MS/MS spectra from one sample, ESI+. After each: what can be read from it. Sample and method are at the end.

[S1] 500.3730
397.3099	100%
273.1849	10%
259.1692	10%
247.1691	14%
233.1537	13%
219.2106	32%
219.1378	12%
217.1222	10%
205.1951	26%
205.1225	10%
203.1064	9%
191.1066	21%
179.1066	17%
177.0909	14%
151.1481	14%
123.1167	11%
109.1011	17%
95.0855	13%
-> Composition C31H50NO4+; not identified further. Observed at 8.6 min.
Peak formulas, by exact mass: 397.3099 = C27H41O2+; 273.1849 = C18H25O2+; 259.1692 = C17H23O2+; 247.1691 = C16H23O2+; 233.1537 = C15H21O2+; 219.2106 = C16H27+; 219.1378 = C14H19O2+; 217.1222 = C14H17O2+; 205.1951 = C15H25+; 205.1225 = C13H17O2+; 203.1064 = C13H15O2+; 191.1066 = C12H15O2+; 179.1066 = C11H15O2+; 177.0909 = C11H13O2+; 151.1481 = C11H19+; 109.1011 = C8H13+; 95.0855 = C7H11+

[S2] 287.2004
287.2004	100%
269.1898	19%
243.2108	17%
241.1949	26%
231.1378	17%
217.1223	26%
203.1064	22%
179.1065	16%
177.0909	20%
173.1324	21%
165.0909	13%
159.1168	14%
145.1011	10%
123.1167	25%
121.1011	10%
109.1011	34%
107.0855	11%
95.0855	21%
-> Composition C19H27O2+; not identified further. Observed at 8.6 min.
Peak formulas, by exact mass: 287.2004 = C19H27O2+ (precursor); 269.1898 = C19H25O+; 243.2108 = C18H27+; 241.1949 = C18H25+; 231.1378 = C15H19O2+; 217.1223 = C14H17O2+; 203.1064 = C13H15O2+; 179.1065 = C11H15O2+; 177.0909 = C11H13O2+; 173.1324 = C13H17+; 165.0909 = C10H13O2+; 159.1168 = C12H15+; 145.1011 = C11H13+; 109.1011 = C8H13+; 107.0855 = C8H11+; 95.0855 = C7H11+

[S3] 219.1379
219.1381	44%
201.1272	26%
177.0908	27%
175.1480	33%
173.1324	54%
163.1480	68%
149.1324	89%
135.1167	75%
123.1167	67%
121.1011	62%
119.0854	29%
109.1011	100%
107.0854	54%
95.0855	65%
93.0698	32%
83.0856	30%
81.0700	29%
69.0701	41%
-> Composition C14H19O2+; not identified further. Observed at 8.6 min.
Peak formulas, by exact mass: 219.1381 = C14H19O2+ (precursor); 201.1272 = C14H17O+; 177.0908 = C11H13O2+; 175.1480 = C13H19+; 173.1324 = C13H17+; 163.1480 = C12H19+; 149.1324 = C11H17+; 119.0854 = C9H11+; 109.1011 = C8H13+; 107.0854 = C8H11+; 95.0855 = C7H11+; 93.0698 = C7H9+; 83.0856 = C6H11+; 81.0700 = C6H9+; 69.0701 = C5H9+

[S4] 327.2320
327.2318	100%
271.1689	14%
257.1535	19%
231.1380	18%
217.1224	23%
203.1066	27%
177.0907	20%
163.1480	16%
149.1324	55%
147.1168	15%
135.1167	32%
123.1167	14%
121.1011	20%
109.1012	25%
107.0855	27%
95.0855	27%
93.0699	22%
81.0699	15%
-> Composition C22H31O2+; not identified further. Observed at 8.6 min.
Peak formulas, by exact mass: 327.2318 = C22H31O2+ (precursor); 271.1689 = C18H23O2+; 257.1535 = C17H21O2+; 231.1380 = C15H19O2+; 217.1224 = C14H17O2+; 203.1066 = C13H15O2+; 177.0907 = C11H13O2+; 163.1480 = C12H19+; 149.1324 = C11H17+; 147.1168 = C11H15+; 109.1012 = C8H13+; 107.0855 = C8H11+; 95.0855 = C7H11+; 93.0699 = C7H9+; 81.0699 = C6H9+

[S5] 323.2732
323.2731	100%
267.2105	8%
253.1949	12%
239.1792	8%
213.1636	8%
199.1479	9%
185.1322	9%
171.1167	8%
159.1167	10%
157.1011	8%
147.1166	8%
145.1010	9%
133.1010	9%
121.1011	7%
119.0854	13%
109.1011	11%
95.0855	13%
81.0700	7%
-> Composition C24H35+; not identified further. Observed at 8.7 min.
Peak formulas, by exact mass: 323.2731 = C24H35+ (precursor); 267.2105 = C20H27+; 253.1949 = C19H25+; 239.1792 = C18H23+; 213.1636 = C16H21+; 199.1479 = C15H19+; 185.1322 = C14H17+; 171.1167 = C13H15+; 159.1167 = C12H15+; 157.1011 = C12H13+; 147.1166 = C11H15+; 145.1010 = C11H13+; 119.0854 = C9H11+; 109.1011 = C8H13+; 95.0855 = C7H11+; 81.0700 = C6H9+

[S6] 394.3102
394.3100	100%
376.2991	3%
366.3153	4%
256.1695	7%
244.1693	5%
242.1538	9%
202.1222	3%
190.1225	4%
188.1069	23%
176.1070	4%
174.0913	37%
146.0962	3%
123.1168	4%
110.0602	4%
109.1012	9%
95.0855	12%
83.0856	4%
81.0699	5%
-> Ion C27H40NO+, likely [M+H]+ of C27H39NO; structure open. Observed at 8.7 min.
Peak formulas, by exact mass: 394.3100 = C27H40NO+ (precursor); 376.2991 = C27H38N+; 366.3153 = C26H40N+; 256.1695 = C17H22NO+; 244.1693 = C16H22NO+; 242.1538 = C16H20NO+; 202.1222 = C13H16NO+; 190.1225 = C12H16NO+; 188.1069 = C12H14NO+; 176.1070 = C11H14NO+; 174.0913 = C11H12NO+; 146.0962 = C10H12N+; 110.0602 = C6H8NO+; 109.1012 = C8H13+; 95.0855 = C7H11+; 83.0856 = C6H11+; 81.0699 = C6H9+

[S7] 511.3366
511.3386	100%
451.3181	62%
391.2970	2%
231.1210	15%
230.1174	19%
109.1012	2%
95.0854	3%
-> No confident match or formula. Observed at 8.7 min.

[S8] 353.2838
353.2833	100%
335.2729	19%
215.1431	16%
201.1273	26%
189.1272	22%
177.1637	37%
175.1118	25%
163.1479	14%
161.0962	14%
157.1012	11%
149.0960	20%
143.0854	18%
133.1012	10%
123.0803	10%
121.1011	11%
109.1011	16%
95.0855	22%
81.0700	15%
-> Composition C25H37O+; not identified further. Observed at 8.8 min.
Peak formulas, by exact mass: 353.2833 = C25H37O+ (precursor); 335.2729 = C25H35+; 215.1431 = C15H19O+; 201.1273 = C14H17O+; 189.1272 = C13H17O+; 177.1637 = C13H21+; 175.1118 = C12H15O+; 163.1479 = C12H19+; 161.0962 = C11H13O+; 157.1012 = C12H13+; 149.0960 = C10H13O+; 143.0854 = C11H11+; 123.0803 = C8H11O+; 109.1011 = C8H13+; 95.0855 = C7H11+; 81.0700 = C6H9+

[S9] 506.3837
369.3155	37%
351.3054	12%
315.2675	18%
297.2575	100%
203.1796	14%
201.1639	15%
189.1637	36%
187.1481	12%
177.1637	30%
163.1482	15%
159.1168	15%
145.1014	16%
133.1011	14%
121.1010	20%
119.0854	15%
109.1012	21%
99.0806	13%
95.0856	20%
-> Composition C30H52NO5+; not identified further. Observed at 8.8 min.
Peak formulas, by exact mass: 369.3155 = C26H41O+; 315.2675 = C22H35O+; 297.2575 = C22H33+; 203.1796 = C15H23+; 201.1639 = C15H21+; 189.1637 = C14H21+; 187.1481 = C14H19+; 177.1637 = C13H21+; 163.1482 = C12H19+; 159.1168 = C12H15+; 145.1014 = C11H13+; 119.0854 = C9H11+; 109.1012 = C8H13+; 99.0806 = C6H11O+; 95.0856 = C7H11+

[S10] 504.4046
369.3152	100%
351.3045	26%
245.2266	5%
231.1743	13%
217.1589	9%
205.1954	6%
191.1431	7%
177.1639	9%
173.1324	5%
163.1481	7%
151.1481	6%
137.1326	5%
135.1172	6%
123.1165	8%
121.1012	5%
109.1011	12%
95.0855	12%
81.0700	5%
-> Composition C31H54NO4+; not identified further. Observed at 8.8 min.
Peak formulas, by exact mass: 369.3152 = C26H41O+; 245.2266 = C18H29+; 231.1743 = C16H23O+; 217.1589 = C15H21O+; 205.1954 = C15H25+; 191.1431 = C13H19O+; 177.1639 = C13H21+; 173.1324 = C13H17+; 163.1481 = C12H19+; 151.1481 = C11H19+; 137.1326 = C10H17+; 109.1011 = C8H13+; 95.0855 = C7H11+; 81.0700 = C6H9+

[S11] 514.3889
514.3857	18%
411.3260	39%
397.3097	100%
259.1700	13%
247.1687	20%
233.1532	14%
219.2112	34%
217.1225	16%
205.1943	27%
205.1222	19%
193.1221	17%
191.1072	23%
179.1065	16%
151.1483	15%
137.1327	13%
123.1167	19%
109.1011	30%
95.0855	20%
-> Composition C32H52NO4+; not identified further. Observed at 8.8 min.
Peak formulas, by exact mass: 514.3857 = C32H52NO4+ (precursor); 411.3260 = C28H43O2+; 397.3097 = C27H41O2+; 259.1700 = C17H23O2+; 247.1687 = C16H23O2+; 233.1532 = C15H21O2+; 219.2112 = C16H27+; 217.1225 = C14H17O2+; 205.1943 = C15H25+; 205.1222 = C13H17O2+; 193.1221 = C12H17O2+; 191.1072 = C12H15O2+; 179.1065 = C11H15O2+; 151.1483 = C11H19+; 137.1327 = C10H17+; 109.1011 = C8H13+; 95.0855 = C7H11+

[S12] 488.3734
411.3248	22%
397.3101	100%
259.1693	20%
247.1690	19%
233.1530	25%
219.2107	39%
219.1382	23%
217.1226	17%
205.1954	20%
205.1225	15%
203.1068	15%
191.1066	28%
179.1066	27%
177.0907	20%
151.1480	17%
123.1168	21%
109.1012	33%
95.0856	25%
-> Composition C30H50NO4+; not identified further. Observed at 8.8 min.
Peak formulas, by exact mass: 411.3248 = C28H43O2+; 397.3101 = C27H41O2+; 259.1693 = C17H23O2+; 247.1690 = C16H23O2+; 233.1530 = C15H21O2+; 219.2107 = C16H27+; 219.1382 = C14H19O2+; 217.1226 = C14H17O2+; 205.1954 = C15H25+; 205.1225 = C13H17O2+; 203.1068 = C13H15O2+; 191.1066 = C12H15O2+; 179.1066 = C11H15O2+; 177.0907 = C11H13O2+; 151.1480 = C11H19+; 109.1012 = C8H13+; 95.0856 = C7H11+

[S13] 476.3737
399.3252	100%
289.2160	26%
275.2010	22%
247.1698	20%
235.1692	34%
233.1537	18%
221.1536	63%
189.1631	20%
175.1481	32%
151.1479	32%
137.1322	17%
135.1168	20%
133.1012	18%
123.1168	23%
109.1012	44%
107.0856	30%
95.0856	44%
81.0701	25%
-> Composition C29H50NO4+; not identified further. Observed at 8.9 min.
Peak formulas, by exact mass: 399.3252 = C27H43O2+; 289.2160 = C19H29O2+; 275.2010 = C18H27O2+; 247.1698 = C16H23O2+; 235.1692 = C15H23O2+; 233.1537 = C15H21O2+; 221.1536 = C14H21O2+; 189.1631 = C14H21+; 175.1481 = C13H19+; 151.1479 = C11H19+; 137.1322 = C10H17+; 109.1012 = C8H13+; 107.0856 = C8H11+; 95.0856 = C7H11+; 81.0701 = C6H9+

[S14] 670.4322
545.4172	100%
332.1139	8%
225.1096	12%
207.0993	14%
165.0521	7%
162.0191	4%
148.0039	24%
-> Unassigned. Observed at 8.9 min.

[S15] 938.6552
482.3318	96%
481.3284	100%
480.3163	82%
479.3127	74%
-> Unknown. Observed at 8.9 min.

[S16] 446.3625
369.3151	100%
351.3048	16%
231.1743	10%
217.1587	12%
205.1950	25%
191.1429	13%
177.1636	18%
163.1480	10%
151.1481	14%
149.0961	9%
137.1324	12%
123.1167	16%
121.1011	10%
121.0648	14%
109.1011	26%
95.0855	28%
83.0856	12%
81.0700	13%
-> Ion C28H48NO3+, likely [M+NH4]+ of C28H44O3; structure open. Observed at 9.0 min.
Structure candidates for C28H44O3 [M+NH4]+, most likely first: CCC1(C)CCCC2(C)C1CCC1(C)C3CC=C(C(C)=O)CC3(C)C(OC(C)=O)CC21 (19%); none of these (81%)
Peak formulas, by exact mass: 369.3151 = C26H41O+; 351.3048 = C26H39+; 231.1743 = C16H23O+; 217.1587 = C15H21O+; 205.1950 = C15H25+; 191.1429 = C13H19O+; 177.1636 = C13H21+; 163.1480 = C12H19+; 151.1481 = C11H19+; 149.0961 = C10H13O+; 137.1324 = C10H17+; 121.0648 = C8H9O+; 109.1011 = C8H13+; 95.0855 = C7H11+; 83.0856 = C6H11+; 81.0700 = C6H9+

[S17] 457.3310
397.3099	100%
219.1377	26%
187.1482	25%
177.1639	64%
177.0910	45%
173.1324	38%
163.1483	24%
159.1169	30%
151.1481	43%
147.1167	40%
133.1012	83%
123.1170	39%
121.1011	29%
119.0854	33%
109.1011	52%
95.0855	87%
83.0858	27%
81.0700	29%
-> Precursor ion composition C29H45O4+; no structure assigned. Observed at 9.0 min.
Peak formulas, by exact mass: 397.3099 = C27H41O2+; 219.1377 = C14H19O2+; 187.1482 = C14H19+; 177.1639 = C13H21+; 177.0910 = C11H13O2+; 173.1324 = C13H17+; 163.1483 = C12H19+; 159.1169 = C12H15+; 151.1481 = C11H19+; 147.1167 = C11H15+; 119.0854 = C9H11+; 109.1011 = C8H13+; 95.0855 = C7H11+; 83.0858 = C6H11+; 81.0700 = C6H9+

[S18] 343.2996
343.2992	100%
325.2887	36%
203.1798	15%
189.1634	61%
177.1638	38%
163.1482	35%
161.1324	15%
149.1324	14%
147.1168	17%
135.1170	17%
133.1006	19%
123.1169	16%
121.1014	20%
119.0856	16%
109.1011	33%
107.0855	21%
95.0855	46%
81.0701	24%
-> Composition C24H39O+; not identified further. Class: Steroids and steroid derivatives. Observed at 9.0 min.
Peak formulas, by exact mass: 343.2992 = C24H39O+ (precursor); 325.2887 = C24H37+; 203.1798 = C15H23+; 189.1634 = C14H21+; 177.1638 = C13H21+; 163.1482 = C12H19+; 161.1324 = C12H17+; 149.1324 = C11H17+; 147.1168 = C11H15+; 119.0856 = C9H11+; 109.1011 = C8H13+; 107.0855 = C8H11+; 95.0855 = C7H11+; 81.0701 = C6H9+

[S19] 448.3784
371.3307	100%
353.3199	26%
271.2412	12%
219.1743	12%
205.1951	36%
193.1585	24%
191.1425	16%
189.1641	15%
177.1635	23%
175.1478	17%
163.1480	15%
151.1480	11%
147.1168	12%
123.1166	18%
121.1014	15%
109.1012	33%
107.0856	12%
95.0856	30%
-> Best ion formula, uncertain: C28H50NO3+. Another ion of the same compound would help confirm this. Observed at 9.1 min.
Peak formulas, by exact mass: 371.3307 = C26H43O+; 353.3199 = C26H41+; 271.2412 = C20H31+; 219.1743 = C15H23O+; 205.1951 = C15H25+; 193.1585 = C13H21O+; 191.1425 = C13H19O+; 189.1641 = C14H21+; 177.1635 = C13H21+; 175.1478 = C13H19+; 163.1480 = C12H19+; 151.1480 = C11H19+; 147.1168 = C11H15+; 109.1012 = C8H13+; 107.0856 = C8H11+; 95.0856 = C7H11+

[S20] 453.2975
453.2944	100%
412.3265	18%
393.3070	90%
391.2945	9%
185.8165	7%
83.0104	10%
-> Unassigned. Observed at 9.1 min.

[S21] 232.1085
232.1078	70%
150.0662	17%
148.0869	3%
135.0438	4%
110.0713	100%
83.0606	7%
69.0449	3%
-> Composition C12H14N3O2+; not identified further. Observed at 9.1 min.
Peak formulas, by exact mass: 232.1078 = C12H14N3O2+ (precursor); 150.0662 = C7H8N3O+; 110.0713 = C5H8N3+; 83.0606 = C4H7N2+

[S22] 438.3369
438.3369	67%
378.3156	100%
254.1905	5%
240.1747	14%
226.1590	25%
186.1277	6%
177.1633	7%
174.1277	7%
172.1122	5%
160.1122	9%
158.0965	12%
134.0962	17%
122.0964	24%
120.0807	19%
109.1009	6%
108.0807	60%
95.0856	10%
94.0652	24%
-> Composition C29H44NO2+; not identified further. Observed at 9.2 min.
Peak formulas, by exact mass: 438.3369 = C29H44NO2+ (precursor); 378.3156 = C27H40N+; 254.1905 = C18H24N+; 240.1747 = C17H22N+; 226.1590 = C16H20N+; 186.1277 = C13H16N+; 177.1633 = C13H21+; 174.1277 = C12H16N+; 172.1122 = C12H14N+; 160.1122 = C11H14N+; 158.0965 = C11H12N+; 134.0962 = C9H12N+; 122.0964 = C8H12N+; 120.0807 = C8H10N+; 109.1009 = C8H13+; 108.0807 = C7H10N+; 95.0856 = C7H11+; 94.0652 = C6H8N+

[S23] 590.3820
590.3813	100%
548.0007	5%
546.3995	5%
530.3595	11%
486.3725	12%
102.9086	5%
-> Unknown. Observed at 9.2 min.

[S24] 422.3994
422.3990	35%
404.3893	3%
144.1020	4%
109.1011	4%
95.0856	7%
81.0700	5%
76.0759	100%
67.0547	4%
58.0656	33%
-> Best ion formula, uncertain: C27H52NO2+. Observed at 9.5 min.
Peak formulas, by exact mass: 422.3990 = C27H52NO2+ (precursor); 95.0856 = C7H11+; 81.0700 = C6H9+; 76.0759 = C3H10NO+; 58.0656 = C3H8N+

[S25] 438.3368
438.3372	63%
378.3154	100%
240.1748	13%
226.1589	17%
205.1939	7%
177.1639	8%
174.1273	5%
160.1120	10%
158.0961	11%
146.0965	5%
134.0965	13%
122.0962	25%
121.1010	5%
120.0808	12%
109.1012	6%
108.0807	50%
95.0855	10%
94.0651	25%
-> Composition C29H44NO2+; not identified further. Observed at 9.5 min.
Peak formulas, by exact mass: 438.3372 = C29H44NO2+ (precursor); 378.3154 = C27H40N+; 240.1748 = C17H22N+; 226.1589 = C16H20N+; 177.1639 = C13H21+; 174.1273 = C12H16N+; 160.1120 = C11H14N+; 158.0961 = C11H12N+; 146.0965 = C10H12N+; 134.0965 = C9H12N+; 122.0962 = C8H12N+; 120.0808 = C8H10N+; 109.1012 = C8H13+; 108.0807 = C7H10N+; 95.0855 = C7H11+; 94.0651 = C6H8N+

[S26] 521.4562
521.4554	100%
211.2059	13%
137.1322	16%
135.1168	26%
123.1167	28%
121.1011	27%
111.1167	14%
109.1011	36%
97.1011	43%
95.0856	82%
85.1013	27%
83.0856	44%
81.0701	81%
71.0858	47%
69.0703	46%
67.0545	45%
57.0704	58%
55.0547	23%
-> Ion C33H61O4+, likely [M+H-H2O]+ of C33H62O5; structure open. Class: Glycerolipids. Observed at 9.8 min.
Peak formulas, by exact mass: 521.4554 = C33H61O4+ (precursor); 211.2059 = C14H27O+; 137.1322 = C10H17+; 111.1167 = C8H15+; 109.1011 = C8H13+; 97.1011 = C7H13+; 95.0856 = C7H11+; 85.1013 = C6H13+; 83.0856 = C6H11+; 81.0701 = C6H9+; 71.0858 = C5H11+; 69.0703 = C5H9+; 67.0545 = C5H7+; 57.0704 = C4H9+; 55.0547 = C4H7+

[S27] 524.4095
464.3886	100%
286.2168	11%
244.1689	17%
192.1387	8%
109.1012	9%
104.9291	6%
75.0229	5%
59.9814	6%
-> Composition C34H54NO3+; not identified further. Observed at 9.8 min.
Peak formulas, by exact mass: 464.3886 = C32H50NO+; 286.2168 = C19H28NO+; 244.1689 = C16H22NO+; 192.1387 = C12H18NO+; 109.1012 = C8H13+

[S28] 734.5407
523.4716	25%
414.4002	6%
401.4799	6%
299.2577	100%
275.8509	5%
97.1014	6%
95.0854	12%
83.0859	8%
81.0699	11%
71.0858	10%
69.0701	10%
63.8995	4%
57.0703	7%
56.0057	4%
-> Ion C39H76NO11+, likely [M+NH4]+ of C39H72O11; structure open. Observed at 9.9 min.
Structure candidates for C39H72O11 [M+NH4]+, most likely first: CCCCCCCCCCCCCCC(=O)OCC(COC1OC(C(=O)O)C(O)C(O)C1O)OC(=O)CCCCCCCCCCCCCC (49%); none of these (51%)
Peak formulas, by exact mass: 523.4716 = C33H63O4+; 299.2577 = C18H35O3+; 97.1014 = C7H13+; 95.0854 = C7H11+; 83.0859 = C6H11+; 81.0699 = C6H9+; 71.0858 = C5H11+; 69.0701 = C5H9+; 57.0703 = C4H9+

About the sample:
Source given for the study: environmental samples
Mass spectrometer: Q Exactive
Study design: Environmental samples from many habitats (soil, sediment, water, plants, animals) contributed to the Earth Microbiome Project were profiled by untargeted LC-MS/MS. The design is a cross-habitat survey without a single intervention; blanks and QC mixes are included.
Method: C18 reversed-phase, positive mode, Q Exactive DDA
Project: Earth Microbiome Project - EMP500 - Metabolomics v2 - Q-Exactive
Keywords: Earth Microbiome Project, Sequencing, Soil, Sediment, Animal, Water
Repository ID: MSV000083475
